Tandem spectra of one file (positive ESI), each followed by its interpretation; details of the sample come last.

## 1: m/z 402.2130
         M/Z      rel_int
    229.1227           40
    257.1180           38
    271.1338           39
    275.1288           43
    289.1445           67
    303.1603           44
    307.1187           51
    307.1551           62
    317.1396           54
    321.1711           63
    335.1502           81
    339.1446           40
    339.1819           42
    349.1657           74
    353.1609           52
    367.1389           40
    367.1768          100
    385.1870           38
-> C19H32NO8+; most likely C19H28O8 as [M+NH4]+. No structure assigned. Confidence 0.98. Elutes at 6.6 min.
Assigned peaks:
  385.1870: C19H29O8+ (NH3 lost)
  367.1768: C19H27O7+ (H2O + NH3 lost)
  353.1609: C18H25O7+ (CH7NO lost)
  349.1657: C19H25O6+ (2 H2O + NH3 lost)
  339.1446: C17H23O7+ (C2H9NO lost)
  335.1502: C18H23O6+ (CH9NO2 lost)
  321.1711: C18H25O5+ (CH7NO3 lost)
  317.1396: C18H21O5+ (CH11NO3 lost)
  307.1551: C17H23O5+ (C2H9NO3 lost)
  307.1187: C16H19O6+ (C3H13NO2 lost)
  303.1603: C18H23O4+ (CH9NO4 lost)
  289.1445: C17H21O4+ (C2H11NO4 lost)
  275.1288: C16H19O4+ (C3H13NO4 lost)
  271.1338: C17H19O3+ (C2H13NO5 lost)
  257.1180: C16H17O3+ (C3H15NO5 lost)

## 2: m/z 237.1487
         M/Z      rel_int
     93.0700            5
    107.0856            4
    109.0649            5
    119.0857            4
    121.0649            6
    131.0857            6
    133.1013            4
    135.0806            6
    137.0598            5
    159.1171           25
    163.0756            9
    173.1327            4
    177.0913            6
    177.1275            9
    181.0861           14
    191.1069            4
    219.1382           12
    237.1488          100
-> C14H21O3+; most likely C14H20O3 as [M+H]+. No structure assigned. Confidence 0.90. Elutes at 6.7 min.
Assigned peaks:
  237.1488: C14H21O3+ (precursor)
  219.1382: C14H19O2+ (H2O lost)
  191.1069: C12H15O2+ (C2H6O lost)
  181.0861: C10H13O3+ (C4H8 lost)
  177.1275: C12H17O+ (C2H4O2 lost)
  177.0913: C11H13O2+ (C3H8O lost)
  173.1327: C13H17+ (CH2O2 + H2O lost)
  163.0756: C10H11O2+ (C4H10O lost)
  159.1171: C12H15+ (C2H6O3 lost)
  137.0598: C8H9O2+ (C6H12O lost)
  135.0806: C9H11O+ (C5H10O2 lost)
  133.1013: C10H13+ (C4H8O3 lost)
  131.0857: C10H11+ (C4H10O3 lost)
  121.0649: C8H9O+ (C6H12O2 lost)
  119.0857: C9H11+ (C5H10O3 lost)
  109.0649: C7H9O+ (C7H12O2 lost)
  107.0856: C8H11+ (C6H10O3 lost)
  93.0700: C7H9+ (C7H12O3 lost)

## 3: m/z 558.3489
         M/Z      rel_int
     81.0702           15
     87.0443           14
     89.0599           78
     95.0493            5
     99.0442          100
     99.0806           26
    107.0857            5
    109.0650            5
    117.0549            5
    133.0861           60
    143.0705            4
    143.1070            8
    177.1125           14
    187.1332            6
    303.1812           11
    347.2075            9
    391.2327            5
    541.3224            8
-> C25H52NO12+; most likely C25H48O12 as [M+NH4]+. No structure assigned. Confidence 0.97. Elutes at 6.7 min.
Assigned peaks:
  541.3224: C25H49O12+ (NH3 lost)
  303.1812: C15H27O6+
  187.1332: C10H19O3+
  177.1125: C8H17O4+
  143.1070: C8H15O2+
  143.0705: C7H11O3+
  133.0861: C6H13O3+
  117.0549: C5H9O3+
  109.0650: C7H9O+
  107.0857: C8H11+
  99.0806: C6H11O+
  99.0442: C5H7O2+
  95.0493: C6H7O+
  89.0599: C4H9O2+
  87.0443: C4H7O2+
  81.0702: C6H9+

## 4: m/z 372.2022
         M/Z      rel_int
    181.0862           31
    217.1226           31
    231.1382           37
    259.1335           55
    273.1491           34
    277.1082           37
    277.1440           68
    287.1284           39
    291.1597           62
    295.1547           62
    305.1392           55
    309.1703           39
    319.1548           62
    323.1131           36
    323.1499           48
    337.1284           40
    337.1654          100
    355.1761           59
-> C18H30NO7+; most likely C18H26O7 as [M+NH4]+. No structure assigned. Confidence 0.99. Elutes at 6.7 min.
Assigned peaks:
  355.1761: C18H27O7+ (NH3 lost)
  337.1654: C18H25O6+ (H2O + NH3 lost)
  323.1499: C17H23O6+ (CH7NO lost)
  319.1548: C18H23O5+ (2 H2O + NH3 lost)
  309.1703: C17H25O5+ (CH5NO2 lost)
  305.1392: C17H21O5+ (CH9NO2 lost)
  295.1547: C16H23O5+ (C2H7NO2 lost)
  291.1597: C17H23O4+ (CH7NO3 lost)
  287.1284: C17H19O4+ (CH11NO3 lost)
  277.1440: C16H21O4+ (C2H9NO3 lost)
  277.1082: C15H17O5+ (C3H13NO2 lost)
  273.1491: C17H21O3+ (CH9NO4 lost)
  259.1335: C16H19O3+ (C2H11NO4 lost)
  231.1382: C15H19O2+ (C3H11NO5 lost)
  181.0862: C10H13O3+ (C8H17NO4 lost)

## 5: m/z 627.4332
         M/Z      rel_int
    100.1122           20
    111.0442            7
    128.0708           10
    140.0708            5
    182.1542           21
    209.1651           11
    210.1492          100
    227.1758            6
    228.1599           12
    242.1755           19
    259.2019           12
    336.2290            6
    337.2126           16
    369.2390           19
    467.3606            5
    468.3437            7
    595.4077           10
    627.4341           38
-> C32H59N4O8+; most likely C32H58N4O8 as [M+H]+. No structure assigned. Likely class: Fatty Acyls. Confidence 0.99. Elutes at 6.7 min.
Assigned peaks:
  627.4341: C32H59N4O8+ (precursor)
  595.4077: C31H55N4O7+ (CH4O lost)
  468.3437: C25H46N3O5+ (C7H13NO3 lost)
  467.3606: C25H47N4O4+ (C7H12O4 lost)
  369.2390: C19H33N2O5+
  337.2126: C18H29N2O4+
  336.2290: C18H30N3O3+
  259.2019: C13H27N2O3+
  242.1755: C13H24NO3+
  228.1599: C12H22NO3+
  227.1758: C12H23N2O2+
  210.1492: C12H20NO2+
  209.1651: C12H21N2O+
  182.1542: C11H20NO+
  140.0708: C7H10NO2+
  128.0708: C6H10NO2+
  111.0442: C6H7O2+
  100.1122: C6H14N+

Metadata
Source given for the study: environmental samples
MS platform: Q Exactive
Study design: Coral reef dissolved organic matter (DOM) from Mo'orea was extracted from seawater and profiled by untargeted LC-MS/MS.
Method: Q Exactive LC-MS/MS, PPL extract
Material: seawater DOM (PPL extract)
Setting: coral reef, Mo'orea
Project: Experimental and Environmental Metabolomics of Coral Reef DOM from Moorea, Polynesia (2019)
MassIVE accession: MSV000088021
